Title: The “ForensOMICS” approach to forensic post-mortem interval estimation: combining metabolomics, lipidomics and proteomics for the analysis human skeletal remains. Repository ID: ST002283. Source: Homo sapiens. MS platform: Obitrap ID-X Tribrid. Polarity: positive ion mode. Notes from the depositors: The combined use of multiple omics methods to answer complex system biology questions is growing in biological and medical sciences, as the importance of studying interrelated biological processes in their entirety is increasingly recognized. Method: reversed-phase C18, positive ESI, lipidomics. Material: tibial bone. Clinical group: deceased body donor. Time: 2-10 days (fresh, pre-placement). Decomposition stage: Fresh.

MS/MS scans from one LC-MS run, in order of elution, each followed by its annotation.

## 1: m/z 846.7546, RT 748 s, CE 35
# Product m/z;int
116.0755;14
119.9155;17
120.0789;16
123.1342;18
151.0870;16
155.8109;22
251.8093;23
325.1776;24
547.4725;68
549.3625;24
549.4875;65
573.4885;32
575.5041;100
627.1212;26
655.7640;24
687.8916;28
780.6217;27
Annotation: triacylglycerol; TG 50:3; C53H96O6; [M+NH4]+.
Fragment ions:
  m/z 547.4725 C35H63O4+
  m/z 549.4875 C35H65O4+
  m/z 573.4885 C37H65O4+
  m/z 575.5041 C37H67O4+

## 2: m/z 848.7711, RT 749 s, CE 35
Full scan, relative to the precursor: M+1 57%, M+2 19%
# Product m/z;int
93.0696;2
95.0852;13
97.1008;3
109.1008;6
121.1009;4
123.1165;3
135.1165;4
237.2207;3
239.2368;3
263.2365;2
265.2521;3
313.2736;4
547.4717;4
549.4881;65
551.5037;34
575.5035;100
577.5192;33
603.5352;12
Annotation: Lipid: TG 50:2 (C53H98O6, [M+NH4]+).
Fragment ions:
  m/z 95.0852 C7H11+
  m/z 109.1008 C8H13+
  m/z 313.2736 C19H37O3+
  m/z 549.4881 C35H65O4+
  m/z 551.5037 C35H67O4+
  m/z 575.5035 C37H67O4+
  m/z 577.5192 C37H69O4+
  m/z 603.5352 C39H71O4+

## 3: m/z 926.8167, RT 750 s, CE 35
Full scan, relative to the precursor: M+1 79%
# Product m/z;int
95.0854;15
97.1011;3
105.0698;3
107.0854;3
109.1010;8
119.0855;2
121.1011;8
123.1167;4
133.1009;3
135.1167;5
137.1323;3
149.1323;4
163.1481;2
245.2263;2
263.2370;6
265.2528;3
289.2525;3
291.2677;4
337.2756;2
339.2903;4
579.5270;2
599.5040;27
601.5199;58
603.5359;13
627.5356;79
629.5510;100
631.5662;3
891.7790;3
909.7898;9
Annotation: triacylglycerol; TG 56:5; C59H104O6; [M+NH4]+.
Fragment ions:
  m/z 95.0854 C7H11+
  m/z 109.1010 C8H13+
  m/z 123.1167 C9H15+
  m/z 263.2370 C18H31O+
  m/z 339.2903 C21H39O3+
  m/z 599.5040 C39H67O4+
  m/z 601.5199 C39H69O4+
  m/z 603.5359 C39H71O4+
  m/z 627.5356 C41H71O4+
  m/z 629.5510 C41H73O4+
  m/z 909.7898 C59H105O6+

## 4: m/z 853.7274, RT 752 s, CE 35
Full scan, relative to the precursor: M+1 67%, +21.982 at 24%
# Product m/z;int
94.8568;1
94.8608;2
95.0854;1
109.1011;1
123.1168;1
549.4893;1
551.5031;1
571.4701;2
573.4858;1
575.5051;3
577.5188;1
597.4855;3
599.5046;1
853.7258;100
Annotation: Likely formula C53H98O6 ([M+Na]+, ion C53H98NaO6+). Estimated probability 0.92.
Fragment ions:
  m/z 95.0854 C7H11+
  m/z 109.1011 C8H13+
  m/z 123.1168 C9H15+
  m/z 549.4893 C35H65O4+
  m/z 575.5051 C37H67O4+
  m/z 597.4855 C37H66NaO4+
  m/z 599.5046 C39H67O4+
  m/z 853.7258 C53H98NaO6+ (precursor)

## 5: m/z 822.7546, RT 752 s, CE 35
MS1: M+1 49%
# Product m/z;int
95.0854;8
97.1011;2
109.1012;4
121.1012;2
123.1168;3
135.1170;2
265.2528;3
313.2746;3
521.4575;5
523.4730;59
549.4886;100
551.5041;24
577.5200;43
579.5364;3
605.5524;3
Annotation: Level 3: TG 48:1 | C51H96O6 | [M+NH4]+.
Fragment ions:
  m/z 95.0854 C7H11+
  m/z 109.1012 C8H13+
  m/z 521.4575 C33H61O4+
  m/z 523.4730 C33H63O4+
  m/z 549.4886 C35H65O4+
  m/z 551.5041 C35H67O4+
  m/z 577.5200 C37H69O4+

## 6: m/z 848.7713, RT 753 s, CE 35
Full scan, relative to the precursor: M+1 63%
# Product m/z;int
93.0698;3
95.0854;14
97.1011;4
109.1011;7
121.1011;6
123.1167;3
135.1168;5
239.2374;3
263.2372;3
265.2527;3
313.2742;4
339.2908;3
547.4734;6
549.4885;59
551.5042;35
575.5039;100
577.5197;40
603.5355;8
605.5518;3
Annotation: triacylglycerol; TG 50:2; C53H98O6; [M+NH4]+.
Fragment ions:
  m/z 95.0854 C7H11+
  m/z 97.1011 C7H13+
  m/z 109.1011 C8H13+
  m/z 313.2742 C19H37O3+
  m/z 547.4734 C35H63O4+
  m/z 549.4885 C35H65O4+
  m/z 551.5042 C35H67O4+
  m/z 575.5039 C37H67O4+
  m/z 577.5197 C37H69O4+
  m/z 603.5355 C39H71O4+

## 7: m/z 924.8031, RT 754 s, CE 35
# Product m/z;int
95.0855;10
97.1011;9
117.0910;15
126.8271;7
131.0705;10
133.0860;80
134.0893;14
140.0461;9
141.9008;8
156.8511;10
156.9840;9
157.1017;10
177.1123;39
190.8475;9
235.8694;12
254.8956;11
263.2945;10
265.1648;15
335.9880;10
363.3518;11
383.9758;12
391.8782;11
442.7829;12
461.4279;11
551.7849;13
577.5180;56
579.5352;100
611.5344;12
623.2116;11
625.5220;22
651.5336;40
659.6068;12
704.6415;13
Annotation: Likely formula C59H102O6 ([M+NH4]+, ion C59H106NO6+). Likely class: Glycerolipids. Estimated probability 0.95.
Fragment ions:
  m/z 95.0855 C7H11+
  m/z 97.1011 C7H13+
  m/z 117.0910 C6H13O2+
  m/z 131.0705 C6H11O3+
  m/z 157.1017 C12H13+
  m/z 265.1648 C12H25O6+
  m/z 577.5180 C37H69O4+
  m/z 579.5352 C37H71O4+
  m/z 651.5336 C43H71O4+

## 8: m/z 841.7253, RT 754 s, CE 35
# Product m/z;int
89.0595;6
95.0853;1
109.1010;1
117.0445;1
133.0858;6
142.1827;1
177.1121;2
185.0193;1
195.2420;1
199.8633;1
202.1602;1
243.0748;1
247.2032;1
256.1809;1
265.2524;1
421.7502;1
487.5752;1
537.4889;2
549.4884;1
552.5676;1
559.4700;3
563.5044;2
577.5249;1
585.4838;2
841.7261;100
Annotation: Likely formula C52H98O6 ([M+Na]+, ion C52H98NaO6+). Likely class: Glycerolipids. Estimated probability 0.92.
Fragment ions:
  m/z 95.0853 C7H11+
  m/z 109.1010 C8H13+
  m/z 247.2032 C15H28NaO+
  m/z 265.2524 C18H33O+
  m/z 537.4889 C34H65O4+
  m/z 549.4884 C35H65O4+
  m/z 563.5044 C36H67O4+
  m/z 585.4838 C36H66NaO4+
  m/z 841.7261 C52H98NaO6+ (precursor)

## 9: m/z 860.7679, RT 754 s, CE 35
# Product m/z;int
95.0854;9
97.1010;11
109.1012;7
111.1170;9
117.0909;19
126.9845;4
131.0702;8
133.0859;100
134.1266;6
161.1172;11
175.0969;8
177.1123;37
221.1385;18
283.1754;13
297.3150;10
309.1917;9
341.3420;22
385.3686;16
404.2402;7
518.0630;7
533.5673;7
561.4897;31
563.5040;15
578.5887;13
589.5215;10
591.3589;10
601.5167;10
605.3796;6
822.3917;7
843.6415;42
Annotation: Lipid: TG 51:3 (C54H98O6, [M+NH4]+).
Fragment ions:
  m/z 95.0854 C7H11+
  m/z 97.1010 C7H13+
  m/z 109.1012 C8H13+
  m/z 111.1170 C8H15+
  m/z 117.0909 C6H13O2+
  m/z 131.0702 C6H11O3+
  m/z 161.1172 C8H17O3+
  m/z 175.0969 C8H15O4+
  m/z 297.3150 C20H41O+
  m/z 341.3420 C22H45O2+
  m/z 385.3686 C24H49O3+
  m/z 533.5673 C37H73O+
  m/z 561.4897 C36H65O4+
  m/z 563.5040 C36H67O4+
  m/z 578.5887 C38H76NO2+
  m/z 601.5167 C39H69O4+

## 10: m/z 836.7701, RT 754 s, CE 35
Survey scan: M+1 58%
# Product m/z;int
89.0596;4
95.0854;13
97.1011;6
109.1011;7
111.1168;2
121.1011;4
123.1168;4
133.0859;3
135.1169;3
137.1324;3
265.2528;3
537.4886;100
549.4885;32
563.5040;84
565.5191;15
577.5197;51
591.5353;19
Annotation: Lipid: TG 49:1 (C52H98O6, [M+NH4]+).
Fragment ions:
  m/z 95.0854 C7H11+
  m/z 97.1011 C7H13+
  m/z 109.1011 C8H13+
  m/z 123.1168 C9H15+
  m/z 537.4886 C34H65O4+
  m/z 549.4885 C35H65O4+
  m/z 563.5040 C36H67O4+
  m/z 565.5191 C36H69O4+
  m/z 577.5197 C37H69O4+
  m/z 591.5353 C38H71O4+

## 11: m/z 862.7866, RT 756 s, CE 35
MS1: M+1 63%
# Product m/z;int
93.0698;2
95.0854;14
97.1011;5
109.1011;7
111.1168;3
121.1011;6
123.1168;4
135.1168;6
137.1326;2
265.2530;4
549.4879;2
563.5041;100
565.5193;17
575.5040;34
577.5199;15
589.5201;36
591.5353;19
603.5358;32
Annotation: [M+NH4]+ of TG 51:2, C54H100O6 (rule-based lipid annotation).
Fragment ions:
  m/z 95.0854 C7H11+
  m/z 97.1011 C7H13+
  m/z 109.1011 C8H13+
  m/z 265.2530 C18H33O+
  m/z 563.5041 C36H67O4+
  m/z 565.5193 C36H69O4+
  m/z 575.5040 C37H67O4+
  m/z 577.5199 C37H69O4+
  m/z 589.5201 C38H69O4+
  m/z 591.5353 C38H71O4+
  m/z 603.5358 C39H71O4+

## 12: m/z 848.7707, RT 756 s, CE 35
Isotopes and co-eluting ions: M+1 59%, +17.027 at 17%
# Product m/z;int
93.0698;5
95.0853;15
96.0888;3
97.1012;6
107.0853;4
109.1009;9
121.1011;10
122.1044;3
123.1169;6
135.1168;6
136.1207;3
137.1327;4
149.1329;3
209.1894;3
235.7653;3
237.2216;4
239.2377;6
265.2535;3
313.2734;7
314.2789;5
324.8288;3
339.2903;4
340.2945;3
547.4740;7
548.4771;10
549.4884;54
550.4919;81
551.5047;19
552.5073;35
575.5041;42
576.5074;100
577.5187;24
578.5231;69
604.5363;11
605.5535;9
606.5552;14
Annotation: Lipid: TG 50:2 (C53H98O6, [M+NH4]+).
Fragment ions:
  m/z 93.0698 C7H9+
  m/z 95.0853 C7H11+
  m/z 97.1012 C7H13+
  m/z 109.1009 C8H13+
  m/z 123.1169 C9H15+
  m/z 137.1327 C10H17+
  m/z 239.2377 C16H31O+
  m/z 313.2734 C19H37O3+
  m/z 339.2903 C21H39O3+
  m/z 547.4740 C35H63O4+
  m/z 549.4884 C35H65O4+
  m/z 551.5047 C35H67O4+
  m/z 575.5041 C37H67O4+
  m/z 577.5187 C37H69O4+

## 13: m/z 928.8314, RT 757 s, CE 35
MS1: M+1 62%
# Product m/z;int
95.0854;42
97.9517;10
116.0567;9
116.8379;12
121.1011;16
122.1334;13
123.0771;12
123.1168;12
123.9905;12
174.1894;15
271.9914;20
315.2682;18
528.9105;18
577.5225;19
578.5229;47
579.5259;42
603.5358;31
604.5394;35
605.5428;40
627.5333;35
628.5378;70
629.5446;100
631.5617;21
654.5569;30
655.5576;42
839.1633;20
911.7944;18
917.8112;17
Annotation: triacylglycerol; TG 56:4; C59H106O6; [M+NH4]+.
Fragment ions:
  m/z 95.0854 C7H11+
  m/z 123.1168 C9H15+
  m/z 315.2682 C22H35O+
  m/z 603.5358 C39H71O4+
  m/z 627.5333 C41H71O4+
  m/z 654.5569 C43H74O4+•

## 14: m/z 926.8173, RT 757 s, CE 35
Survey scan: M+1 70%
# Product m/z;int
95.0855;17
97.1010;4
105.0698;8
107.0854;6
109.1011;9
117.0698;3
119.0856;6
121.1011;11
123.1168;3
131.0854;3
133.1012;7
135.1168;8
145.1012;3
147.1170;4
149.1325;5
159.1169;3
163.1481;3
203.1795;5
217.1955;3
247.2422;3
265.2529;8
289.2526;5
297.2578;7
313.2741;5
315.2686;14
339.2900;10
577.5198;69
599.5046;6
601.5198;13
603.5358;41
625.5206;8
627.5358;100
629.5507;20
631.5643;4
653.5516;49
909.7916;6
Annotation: Level 3: TG 56:5 | C59H104O6 | [M+NH4]+.
Fragment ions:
  m/z 95.0855 C7H11+
  m/z 97.1010 C7H13+
  m/z 105.0698 C8H9+
  m/z 107.0854 C8H11+
  m/z 109.1011 C8H13+
  m/z 119.0856 C9H11+
  m/z 149.1325 C11H17+
  m/z 203.1795 C15H23+
  m/z 265.2529 C18H33O+
  m/z 289.2526 C20H33O+
  m/z 297.2578 C22H33+
  m/z 313.2741 C19H37O3+
  m/z 315.2686 C22H35O+
  m/z 339.2900 C21H39O3+
  m/z 577.5198 C37H69O4+
  m/z 599.5046 C39H67O4+
  m/z 601.5198 C39H69O4+
  m/z 603.5358 C39H71O4+
  m/z 625.5206 C41H69O4+
  m/z 627.5358 C41H71O4+
  m/z 629.5507 C41H73O4+
  m/z 631.5643 C41H75O4+
  m/z 653.5516 C43H73O4+
  m/z 909.7916 C59H105O6+

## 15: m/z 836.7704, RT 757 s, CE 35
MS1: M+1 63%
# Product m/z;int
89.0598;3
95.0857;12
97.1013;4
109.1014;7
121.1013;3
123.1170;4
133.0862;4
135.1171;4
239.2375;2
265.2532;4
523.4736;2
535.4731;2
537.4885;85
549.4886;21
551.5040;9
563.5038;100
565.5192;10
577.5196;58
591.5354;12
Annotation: Level 3: TG 49:1 | C52H98O6 | [M+NH4]+.
Fragment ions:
  m/z 95.0857 C7H11+
  m/z 97.1013 C7H13+
  m/z 109.1014 C8H13+
  m/z 123.1170 C9H15+
  m/z 537.4885 C34H65O4+
  m/z 549.4886 C35H65O4+
  m/z 551.5040 C35H67O4+
  m/z 563.5038 C36H67O4+
  m/z 565.5192 C36H69O4+
  m/z 577.5196 C37H69O4+
  m/z 591.5354 C38H71O4+

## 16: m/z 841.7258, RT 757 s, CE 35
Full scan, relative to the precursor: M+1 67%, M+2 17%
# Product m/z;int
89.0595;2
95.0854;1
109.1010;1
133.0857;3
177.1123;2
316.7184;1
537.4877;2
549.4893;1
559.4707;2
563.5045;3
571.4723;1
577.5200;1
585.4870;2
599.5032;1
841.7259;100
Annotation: Likely formula C52H98O6 ([M+Na]+, ion C52H98NaO6+). Estimated probability 0.96.
Fragment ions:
  m/z 95.0854 C7H11+
  m/z 109.1010 C8H13+
  m/z 537.4877 C34H65O4+
  m/z 549.4893 C35H65O4+
  m/z 563.5045 C36H67O4+
  m/z 577.5200 C37H69O4+
  m/z 585.4870 C36H66NaO4+
  m/z 599.5032 C37H68NaO4+
  m/z 841.7259 C52H98NaO6+ (precursor)

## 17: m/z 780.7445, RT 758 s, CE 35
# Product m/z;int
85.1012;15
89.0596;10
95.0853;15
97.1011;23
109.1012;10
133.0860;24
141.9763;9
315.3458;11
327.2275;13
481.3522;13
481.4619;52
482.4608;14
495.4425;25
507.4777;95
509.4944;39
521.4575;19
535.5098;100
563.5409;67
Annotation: Likely formula C49H94O5 ([M+NH4]+, ion C49H98NO5+). Estimated probability 0.97.
Fragment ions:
  m/z 85.1012 C6H13+
  m/z 95.0853 C7H11+
  m/z 97.1011 C7H13+
  m/z 109.1012 C8H13+
  m/z 481.4619 C31H61O3+
  m/z 495.4425 C31H59O4+
  m/z 507.4777 C33H63O3+
  m/z 509.4944 C33H65O3+
  m/z 535.5098 C35H67O3+
  m/z 563.5409 C37H71O3+

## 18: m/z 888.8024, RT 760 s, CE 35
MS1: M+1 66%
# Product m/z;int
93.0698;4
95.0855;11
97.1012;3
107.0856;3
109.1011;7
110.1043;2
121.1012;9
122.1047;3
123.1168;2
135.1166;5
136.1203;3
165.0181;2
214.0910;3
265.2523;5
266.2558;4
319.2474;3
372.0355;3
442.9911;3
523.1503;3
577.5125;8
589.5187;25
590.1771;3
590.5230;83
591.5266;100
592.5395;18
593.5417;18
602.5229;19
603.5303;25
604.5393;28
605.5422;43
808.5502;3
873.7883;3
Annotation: [M+NH4]+ of TG 53:3, C56H102O6 (rule-based lipid annotation). Only the total of carbons and double bonds is known.
Fragment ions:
  m/z 95.0855 C7H11+
  m/z 109.1011 C8H13+
  m/z 265.2523 C18H33O+
  m/z 589.5187 C38H69O4+
